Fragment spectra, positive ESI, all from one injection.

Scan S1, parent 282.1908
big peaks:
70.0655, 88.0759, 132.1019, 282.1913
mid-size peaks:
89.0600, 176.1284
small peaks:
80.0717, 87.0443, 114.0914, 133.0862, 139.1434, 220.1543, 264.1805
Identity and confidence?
Likely formula C12H27NO6 ([M+H]+, ion C12H28NO6+). Retention 0.4 min.
Peaks:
70.0655 = C4H8N+
87.0443 = C4H7O2+ (loss of C8H21NO4)
88.0759 = C4H10NO+ (loss of C8H18O5)
89.0600 = C4H9O2+ (loss of C8H19NO4)
114.0914 = C6H12NO+ (loss of C6H16O5)
132.1019 = C6H14NO2+ (loss of C6H14O4)
176.1284 = C8H18NO3+ (loss of C4H10O3)
264.1805 = C12H26NO5+ (loss of H2O)
282.1913 = C12H28NO6+ (precursor)
Possible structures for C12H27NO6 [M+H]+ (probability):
0.43 OCCOCCOCCOCCN(CCO)CCO
0.10 OCCOCCNCCOCCOCCOCCO
0.04 OCCNCCOCCOCCOCCOCCO
0.03 2-[2-[bis[2-(2-hydroxyethoxy)ethyl]amino]ethoxy]ethanol, OCCOCCN(CCOCCO)CCOCCO
0.40 other

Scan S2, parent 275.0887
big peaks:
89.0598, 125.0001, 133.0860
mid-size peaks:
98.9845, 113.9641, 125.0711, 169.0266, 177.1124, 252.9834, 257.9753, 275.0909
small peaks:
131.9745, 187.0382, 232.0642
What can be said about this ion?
Likely formula C8H19O8P ([M+H]+, ion C8H20O8P+). Retention 0.4 min.
Peaks:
89.0598 = C4H9O2+ (loss of C4H11O6P)
98.9845 = H4O4P+ (loss of C8H16O4)
125.0001 = C2H6O4P+ (loss of C6H14O4)
169.0266 = C4H10O5P+ (loss of C4H10O3)
275.0909 = C8H20O8P+ (precursor)
Possible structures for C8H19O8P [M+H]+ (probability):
0.17 O=P(O)(O)OCCOCCOCCOCCO (in silico)
0.83 other

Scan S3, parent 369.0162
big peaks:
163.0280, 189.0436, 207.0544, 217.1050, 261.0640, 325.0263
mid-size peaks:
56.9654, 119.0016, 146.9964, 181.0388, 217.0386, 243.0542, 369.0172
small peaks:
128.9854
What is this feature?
Unknown. Retention 0.4 min.

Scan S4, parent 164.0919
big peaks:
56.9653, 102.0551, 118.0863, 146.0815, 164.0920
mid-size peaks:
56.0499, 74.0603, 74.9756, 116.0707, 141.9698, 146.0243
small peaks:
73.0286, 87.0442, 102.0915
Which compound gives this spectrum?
Likely formula C6H13NO4 ([M+H]+, ion C6H14NO4+). Retention 0.3 min.
Peaks:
56.0499 = C3H6N+ (loss of C3H8O4)
73.0286 = C3H5O2+ (loss of C3H9NO2)
74.0603 = C3H8NO+ (loss of C3H6O3)
87.0442 = C4H7O2+ (loss of C2H7NO2)
102.0551 = C4H8NO2+ (loss of C2H6O2)
116.0707 = C5H10NO2+ (loss of CH4O2)
118.0863 = C5H12NO2+ (loss of CH2O2)
146.0815 = C6H12NO3+ (loss of H2O)
164.0920 = C6H14NO4+ (precursor)

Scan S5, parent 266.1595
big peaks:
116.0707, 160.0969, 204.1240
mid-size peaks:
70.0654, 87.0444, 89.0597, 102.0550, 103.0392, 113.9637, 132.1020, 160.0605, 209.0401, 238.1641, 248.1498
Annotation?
Composition C11H24NO6+; not identified further. Retention 0.6 min.
Peaks:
70.0654 = C4H8N+ (loss of C7H16O6)
87.0444 = C4H7O2+ (loss of C7H17NO4)
89.0597 = C4H9O2+ (loss of C7H15NO4)
102.0550 = C4H8NO2+ (loss of C7H16O4)
103.0392 = C4H7O3+ (loss of C7H17NO3)
116.0707 = C5H10NO2+ (loss of C6H14O4)
132.1020 = C6H14NO2+ (loss of C5H10O4)
160.0969 = C7H14NO3+ (loss of C4H10O3)
204.1240 = C9H18NO4+ (loss of C2H6O2)
248.1498 = C11H22NO5+ (loss of H2O)

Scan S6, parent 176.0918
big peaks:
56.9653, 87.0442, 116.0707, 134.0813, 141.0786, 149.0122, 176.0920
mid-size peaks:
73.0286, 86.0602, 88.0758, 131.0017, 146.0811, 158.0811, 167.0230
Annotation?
Likely formula C7H13NO4 ([M+H]+, ion C7H14NO4+). Retention 0.3 min.
Peaks:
73.0286 = C3H5O2+ (loss of C4H9NO2)
86.0602 = C4H8NO+ (loss of C3H6O3)
87.0442 = C4H7O2+ (loss of C3H7NO2)
88.0758 = C4H10NO+ (loss of C3H4O3)
116.0707 = C5H10NO2+ (loss of C2H4O2)
134.0813 = C5H12NO3+ (loss of C2H2O)
146.0811 = C6H12NO3+ (loss of CH2O)
158.0811 = C7H12NO3+ (loss of H2O)
176.0920 = C7H14NO4+ (precursor)
Possible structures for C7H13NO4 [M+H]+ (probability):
0.38 Spermidic acid, O=C(O)CCCNCCC(=O)O
0.62 other

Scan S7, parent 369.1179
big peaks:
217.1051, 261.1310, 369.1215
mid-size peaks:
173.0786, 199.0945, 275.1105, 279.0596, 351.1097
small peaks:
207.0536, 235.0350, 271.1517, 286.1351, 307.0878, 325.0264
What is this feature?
Not annotated. Retention 0.5 min.

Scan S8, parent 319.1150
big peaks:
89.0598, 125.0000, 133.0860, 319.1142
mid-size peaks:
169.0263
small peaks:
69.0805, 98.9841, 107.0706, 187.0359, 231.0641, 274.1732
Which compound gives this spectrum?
Likely formula C10H23O9P ([M+H]+, ion C10H24O9P+). Retention 0.4 min.
Peaks:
89.0598 = C4H9O2+
125.0000 = C2H6O4P+ (loss of C8H18O5)
169.0263 = C4H10O5P+ (loss of C6H14O4)
319.1142 = C10H24O9P+ (precursor)
Possible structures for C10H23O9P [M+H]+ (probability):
0.22 O=P(O)(O)OCCOCCOCCOCCOCCO (in silico)
0.78 other

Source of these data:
MS platform: Q Exactive
Sample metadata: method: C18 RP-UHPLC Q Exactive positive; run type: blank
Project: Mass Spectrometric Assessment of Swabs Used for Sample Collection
